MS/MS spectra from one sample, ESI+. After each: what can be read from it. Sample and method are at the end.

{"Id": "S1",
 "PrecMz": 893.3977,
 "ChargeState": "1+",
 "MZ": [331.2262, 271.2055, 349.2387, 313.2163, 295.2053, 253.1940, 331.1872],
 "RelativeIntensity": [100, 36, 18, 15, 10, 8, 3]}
Unassigned. Observed at 3.9 min.

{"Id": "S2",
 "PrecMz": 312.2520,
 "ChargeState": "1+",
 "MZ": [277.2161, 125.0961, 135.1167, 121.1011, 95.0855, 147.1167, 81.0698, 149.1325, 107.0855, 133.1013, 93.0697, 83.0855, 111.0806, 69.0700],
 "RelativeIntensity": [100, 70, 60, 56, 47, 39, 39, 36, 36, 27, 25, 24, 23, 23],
 "ann": ["C18H29O2+ (H2O + NH3 lost)", "C8H13O+", "C10H15+", "C9H13+", "C7H11+", "C11H15+", "C6H9+", "C11H17+", "C8H11+", "C10H13+", "C7H9+", "C6H11+", "C7H11O+", "C5H9+"]}
Ion formula C18H34NO3+; adduct and structure open. (p = 1.00). Observed at 4.1 min.

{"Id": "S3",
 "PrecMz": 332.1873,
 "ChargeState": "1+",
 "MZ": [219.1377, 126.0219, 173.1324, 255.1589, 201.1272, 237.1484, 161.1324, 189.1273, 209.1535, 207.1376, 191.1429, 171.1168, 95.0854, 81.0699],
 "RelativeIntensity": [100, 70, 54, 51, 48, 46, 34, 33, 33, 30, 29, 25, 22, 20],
 "ann": ["C14H19O2+", "", "C13H17+", "C14H23O4+ (C2H7NS lost)", "C14H17O+", "C14H21O3+ (C2H9NOS lost)", "C12H17+", "C13H17O+", "C13H21O2+", "C13H19O2+", "C13H19O+", "C13H15+", "C7H11+", "C6H9+"]}
Ion formula C16H30NO4S+; adduct and structure open. (p = 0.90). Observed at 4.1 min.

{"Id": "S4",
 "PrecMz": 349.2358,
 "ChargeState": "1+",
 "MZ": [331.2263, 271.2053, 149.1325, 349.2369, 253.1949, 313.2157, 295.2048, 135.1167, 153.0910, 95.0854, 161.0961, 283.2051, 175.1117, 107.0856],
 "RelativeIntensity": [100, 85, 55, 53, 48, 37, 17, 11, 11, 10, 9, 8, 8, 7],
 "ann": ["C21H31O3+ (H2O lost)", "C19H27O+ (C2H6O3 lost)", "C11H17+", "precursor", "C19H25+ (C2H8O4 lost)", "C21H29O2+ (2 H2O lost)", "C21H27O+ (3 H2O lost)", "C10H15+", "C9H13O2+", "C7H11+", "C11H13O+", "C20H27O+ (CH6O3 lost)", "C12H15O+", "C8H11+"]}
Ion formula C21H33O4+; adduct and structure open. Likely class: Steroids and steroid derivatives. (p = 1.00) May be an in-source fragment of S1. Observed at 3.8 min.

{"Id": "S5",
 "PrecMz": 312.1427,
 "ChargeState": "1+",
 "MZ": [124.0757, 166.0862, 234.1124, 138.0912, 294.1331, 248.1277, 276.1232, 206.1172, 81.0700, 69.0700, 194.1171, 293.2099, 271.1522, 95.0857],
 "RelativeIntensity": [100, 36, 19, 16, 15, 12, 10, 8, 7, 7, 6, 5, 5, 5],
 "ann": ["C7H10NO+", "C9H12NO2+", "C13H16NO3+ (C2H6O3 lost)", "C8H12NO+", "C15H20NO5+ (H2O lost)", "C14H18NO3+ (CH2O2 + H2O lost)", "C15H18NO4+ (2 H2O lost)", "C12H16NO2+", "C6H9+", "C5H9+", "C11H16NO2+", "", "", "C7H11+"]}
Ion formula C15H22NO6+; adduct and structure open. (p = 0.99). Observed at 3.9 min.

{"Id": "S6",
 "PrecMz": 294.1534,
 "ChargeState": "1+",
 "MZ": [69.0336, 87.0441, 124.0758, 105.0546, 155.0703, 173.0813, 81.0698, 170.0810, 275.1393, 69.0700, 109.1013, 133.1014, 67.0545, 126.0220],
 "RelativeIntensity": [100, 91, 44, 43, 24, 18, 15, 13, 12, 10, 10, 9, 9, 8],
 "ann": ["C4H5O+", "C4H7O2+", "", "C4H9O3+", "C8H11O3+", "C8H13O4+", "C6H9+", "", "", "C5H9+", "C8H13+", "C10H13+", "C5H7+", ""]}
Ion formula C12H24NO7+; adduct and structure open. (p = 1.00). Observed at 3.8 min.

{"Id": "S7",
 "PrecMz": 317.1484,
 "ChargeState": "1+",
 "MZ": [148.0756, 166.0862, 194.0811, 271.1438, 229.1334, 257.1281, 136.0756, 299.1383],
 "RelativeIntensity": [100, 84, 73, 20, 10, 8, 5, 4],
 "ann": ["C9H10NO+", "C9H12NO2+", "C10H12NO3+", "C16H19N2O2+ (CH2O2 lost)", "C14H17N2O+ (C3H4O3 lost)", "C15H17N2O2+ (C2H4O2 lost)", "C8H10NO+", ""]}
Ion formula C17H21N2O4+; adduct and structure open. (p = 0.99). Observed at 4.0 min.

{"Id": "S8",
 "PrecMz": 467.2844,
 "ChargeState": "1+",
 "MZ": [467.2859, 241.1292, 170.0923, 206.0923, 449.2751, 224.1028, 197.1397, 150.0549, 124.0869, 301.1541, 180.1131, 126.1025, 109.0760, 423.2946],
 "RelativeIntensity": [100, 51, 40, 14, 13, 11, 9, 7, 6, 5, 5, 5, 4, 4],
 "ann": ["precursor", "C10H17N4O3+", "C7H12N3O2+", "C10H12N3O2+", "C23H37N4O5+ (H2O lost)", "C10H14N3O3+", "C9H17N4O+", "C8H8NO2+", "C6H10N3+", "", "C9H14N3O+", "C6H12N3+", "C6H9N2+", ""]}
C23H39N4O6+; most likely C23H38N4O6 as [M+H]+. No structure assigned. (p = 0.95). Observed at 4.0 min.
Structure candidates for C23H38N4O6 [M+H]+, most likely first: 22% Cn1cncc1CC(NC(=O)CCNC(=O)CCCCCCCCCCCC(=O)O)C(=O)O (in silico) | 78% not listed

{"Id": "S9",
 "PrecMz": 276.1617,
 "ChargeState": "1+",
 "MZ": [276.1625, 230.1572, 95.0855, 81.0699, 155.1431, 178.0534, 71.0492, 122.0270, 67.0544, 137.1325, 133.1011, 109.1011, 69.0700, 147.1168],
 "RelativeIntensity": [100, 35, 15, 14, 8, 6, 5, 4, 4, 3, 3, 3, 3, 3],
 "ann": ["precursor", "C12H24NOS+ (CH2O2 lost)", "C7H11+", "C6H9+", "C10H19O+", "C6H12NO3S+ (C7H14 lost)", "C4H7O+", "C3H8NO2S+", "C5H7+", "C10H17+", "C10H13+", "C8H13+", "C5H9+", "C11H15+"]}
Best formula C13H25NO3S as [M+H]+; not identified further. Observed at 4.0 min.

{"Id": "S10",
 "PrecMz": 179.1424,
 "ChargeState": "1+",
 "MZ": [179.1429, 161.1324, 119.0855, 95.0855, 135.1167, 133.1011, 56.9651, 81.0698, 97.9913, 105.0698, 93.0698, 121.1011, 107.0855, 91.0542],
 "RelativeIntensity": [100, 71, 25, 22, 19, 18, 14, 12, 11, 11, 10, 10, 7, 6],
 "ann": ["precursor", "C12H17+ (H2O lost)", "C9H11+ (C3H8O lost)", "C7H11+ (C5H8O lost)", "C10H15+ (C2H4O lost)", "C10H13+ (C2H6O lost)", "", "C6H9+ (C6H10O lost)", "", "C8H9+ (C4H10O lost)", "C7H9+ (C5H10O lost)", "C9H13+ (C3H6O lost)", "C8H11+ (C4H8O lost)", "C7H7+ (C5H12O lost)"]}
Ion formula C12H19O+; adduct and structure open. (p = 1.00). Observed at 4.0 min.

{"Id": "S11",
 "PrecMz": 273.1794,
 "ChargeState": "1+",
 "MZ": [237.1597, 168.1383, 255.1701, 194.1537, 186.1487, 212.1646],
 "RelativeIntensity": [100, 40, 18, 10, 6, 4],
 "ann": ["C13H21N2O2+ (2 H2O lost)", "C10H18NO+", "C13H23N2O3+ (H2O lost)", "C12H20NO+ (CH5NO3 lost)", "C10H20NO2+ (C3H5NO2 lost)", "C12H22NO2+ (CH3NO2 lost)"]}
Ion C13H25N2O4+; neutral C13H24N2O4, RDBE 3; structure open. Observed at 3.9 min.

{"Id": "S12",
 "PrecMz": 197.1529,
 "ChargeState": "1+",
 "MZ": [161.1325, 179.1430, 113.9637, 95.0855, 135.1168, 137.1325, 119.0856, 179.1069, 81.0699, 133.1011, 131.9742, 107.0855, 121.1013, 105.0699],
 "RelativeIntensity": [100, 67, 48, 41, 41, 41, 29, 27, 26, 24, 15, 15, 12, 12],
 "ann": ["C12H17+ (2 H2O lost)", "C12H19O+ (H2O lost)", "", "C7H11+", "C10H15+ (C2H6O2 lost)", "C10H17+ (C2H4O2 lost)", "C9H11+ (C3H10O2 lost)", "", "C6H9+", "C10H13+ (C2H8O2 lost)", "", "C8H11+ (C4H10O2 lost)", "C9H13+ (C3H8O2 lost)", "C8H9+ (C4H12O2 lost)"]}
Ion formula C12H21O2+; adduct and structure open. (p = 1.00). Observed at 4.0 min.

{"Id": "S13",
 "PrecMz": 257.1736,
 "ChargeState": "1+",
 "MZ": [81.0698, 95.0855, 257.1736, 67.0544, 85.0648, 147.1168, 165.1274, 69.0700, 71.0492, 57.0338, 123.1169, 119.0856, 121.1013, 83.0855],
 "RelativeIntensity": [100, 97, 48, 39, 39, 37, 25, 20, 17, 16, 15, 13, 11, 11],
 "ann": ["C6H9+", "C7H11+", "precursor", "C5H7+", "C5H9O+", "C11H15+", "C11H17O+ (C3H8O3 lost)", "C5H9+", "C4H7O+", "C3H5O+", "C9H15+", "C9H11+", "C9H13+", "C6H11+"]}
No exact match. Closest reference: FA 12:2;O2 ([M+H]+ 229.1434), shifted by +28.0313 (+C2H4). Likely C14H24O4, observed as [M+H]+. Treat the relationship as a lead only. Observed at 4.0 min.

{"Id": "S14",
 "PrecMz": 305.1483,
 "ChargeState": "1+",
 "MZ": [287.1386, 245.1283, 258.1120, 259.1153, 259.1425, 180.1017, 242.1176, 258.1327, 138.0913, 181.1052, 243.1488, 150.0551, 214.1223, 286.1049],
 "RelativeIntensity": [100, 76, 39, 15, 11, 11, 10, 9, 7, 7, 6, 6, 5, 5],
 "ann": ["C16H19N2O3+ (H2O lost)", "C14H17N2O2+ (C2H4O2 lost)", "C15H16NO3+ (CH5NO lost)", "", "", "C10H14NO2+", "C15H16NO2+ (CH5NO2 lost)", "", "C8H12NO+", "", "C15H19N2O+ (CH2O3 lost)", "C8H8NO2+", "C14H16NO+ (C2H5NO3 lost)", ""]}
C16H21N2O4+; most likely C16H20N2O4 as [M+H]+. No structure assigned. Likely class: Pyrrolines. (p = 0.94). Observed at 3.9 min.
Structure candidates for C16H20N2O4 [M+H]+, most likely first: 11% CCC1=C(C=C2NC(=O)C(CCC(=O)O)=C2C)NC(=O)C1C | 11% CCC1C(=O)NC(C=C2NC(=O)C(CCC(=O)O)=C2C)=C1C | 78% not listed

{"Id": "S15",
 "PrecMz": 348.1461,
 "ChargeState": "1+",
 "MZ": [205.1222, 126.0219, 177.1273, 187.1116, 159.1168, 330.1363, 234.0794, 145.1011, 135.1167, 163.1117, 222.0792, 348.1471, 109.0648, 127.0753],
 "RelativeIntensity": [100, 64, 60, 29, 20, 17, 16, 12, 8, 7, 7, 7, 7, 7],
 "ann": ["C13H17O2+", "C2H8NO3S+", "C12H17O+", "C13H15O+", "C12H15+", "C15H24NO5S+ (H2O lost)", "C9H16NO4S+", "C11H13+", "C10H15+", "C11H15O+", "C8H16NO4S+", "precursor", "C7H9O+", "C7H11O2+"]}
Ion formula C15H26NO6S+; adduct and structure open. (p = 0.94). Observed at 3.9 min.
Structure candidates for C15H25NO6S [M+H]+, most likely first: 10% CC(=CCC(=O)NCCS(=O)(=O)O)CCC=C(C)CCC(=O)O (in silico) | 90% not listed

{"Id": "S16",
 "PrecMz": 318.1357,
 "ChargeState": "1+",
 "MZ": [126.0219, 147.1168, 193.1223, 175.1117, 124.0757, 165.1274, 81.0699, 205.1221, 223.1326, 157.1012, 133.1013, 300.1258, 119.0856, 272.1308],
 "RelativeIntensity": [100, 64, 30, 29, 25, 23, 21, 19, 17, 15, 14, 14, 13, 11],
 "ann": ["C2H8NO3S+", "C11H15+", "C12H17O2+", "C12H15O+", "C7H10NO+", "C11H17O+", "C6H9+", "C13H17O2+", "C13H19O3+ (CH5NO2S lost)", "C12H13+", "C10H13+", "C14H22NO4S+ (H2O lost)", "C9H11+", "C13H22NO3S+ (CH2O2 lost)"]}
Ion formula C14H24NO5S+; adduct and structure open. (p = 0.99). Observed at 3.8 min.

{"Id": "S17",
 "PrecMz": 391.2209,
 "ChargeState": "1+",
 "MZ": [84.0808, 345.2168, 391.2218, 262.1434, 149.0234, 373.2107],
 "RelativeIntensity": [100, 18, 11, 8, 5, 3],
 "ann": ["C5H10N+", "C20H29N2O3+ (CH2O2 lost)", "precursor", "C15H20NO3+", "C8H5O3+", ""]}
Ion formula C21H31N2O5+; adduct and structure open. (p = 0.98). Observed at 3.8 min.

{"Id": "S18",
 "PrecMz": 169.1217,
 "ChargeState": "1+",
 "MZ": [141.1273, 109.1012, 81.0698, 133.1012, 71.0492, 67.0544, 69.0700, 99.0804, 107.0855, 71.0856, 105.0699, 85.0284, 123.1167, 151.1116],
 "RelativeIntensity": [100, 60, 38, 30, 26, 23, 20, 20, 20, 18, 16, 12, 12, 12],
 "ann": ["C9H17O+ (CO lost)", "C8H13+ (C2H4O2 lost)", "C6H9+ (C4H8O2 lost)", "C10H13+ (2 H2O lost)", "C4H7O+ (C6H10O lost)", "C5H7+", "C5H9+", "C6H11O+ (C4H6O lost)", "C8H11+ (C2H6O2 lost)", "C5H11+ (C5H6O2 lost)", "C8H9+ (C2H8O2 lost)", "C4H5O2+ (C6H12 lost)", "C9H15+ (CH2O2 lost)", "C10H15O+ (H2O lost)"]}
Ion formula C10H17O2+; adduct and structure open. (p = 1.00). Observed at 3.9 min.

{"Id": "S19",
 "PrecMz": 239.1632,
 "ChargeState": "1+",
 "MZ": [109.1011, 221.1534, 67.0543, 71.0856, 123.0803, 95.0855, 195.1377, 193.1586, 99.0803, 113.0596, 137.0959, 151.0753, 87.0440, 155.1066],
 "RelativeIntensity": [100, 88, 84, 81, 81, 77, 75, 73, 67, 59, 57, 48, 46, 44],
 "ann": ["C8H13+", "C14H21O2+ (H2O lost)", "C5H7+", "C5H11+", "C8H11O+", "C7H11+", "C12H19O2+ (C2H4O lost)", "C13H21O+ (CH2O2 lost)", "C6H11O+", "C6H9O2+", "C9H13O+", "C9H11O2+ (C5H12O lost)", "C4H7O2+", "C9H15O2+ (C5H8O lost)"]}
Ion formula C14H23O3+; adduct and structure open. (p = 1.00). Observed at 3.9 min.

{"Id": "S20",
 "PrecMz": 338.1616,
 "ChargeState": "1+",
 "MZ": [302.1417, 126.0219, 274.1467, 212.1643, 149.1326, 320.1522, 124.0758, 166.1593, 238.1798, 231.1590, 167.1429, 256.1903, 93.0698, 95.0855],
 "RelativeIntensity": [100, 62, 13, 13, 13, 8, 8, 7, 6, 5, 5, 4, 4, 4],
 "ann": ["C14H24NO4S+ (2 H2O lost)", "C2H8NO3S+", "C13H24NO3S+ (CH2O2 + H2O lost)", "C12H22NO2+", "C11H17+", "C14H26NO5S+ (H2O lost)", "C7H10NO+", "C11H20N+", "C14H24NO2+ (H4O4S lost)", "C12H23O4+", "C11H19O+", "C14H26NO3+ (H2O3S lost)", "", ""]}
C14H28NO6S+; most likely C14H27NO6S as [M+H]+. No structure assigned. (p = 0.89). Observed at 4.0 min.
Structure candidates for C14H27NO6S [M+H]+, most likely first: 18% O=C(O)CCCCCCCCCCC(=O)NCCS(=O)(=O)O (in silico) | 82% not listed

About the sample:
Organism or sample type: Panthera tigris
Acquired on: Q Exactive
Preparation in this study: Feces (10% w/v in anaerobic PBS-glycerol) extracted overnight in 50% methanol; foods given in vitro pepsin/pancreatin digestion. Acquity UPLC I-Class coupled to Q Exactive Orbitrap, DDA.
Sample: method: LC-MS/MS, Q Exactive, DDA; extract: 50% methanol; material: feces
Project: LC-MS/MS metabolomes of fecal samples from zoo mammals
Tags: Feces
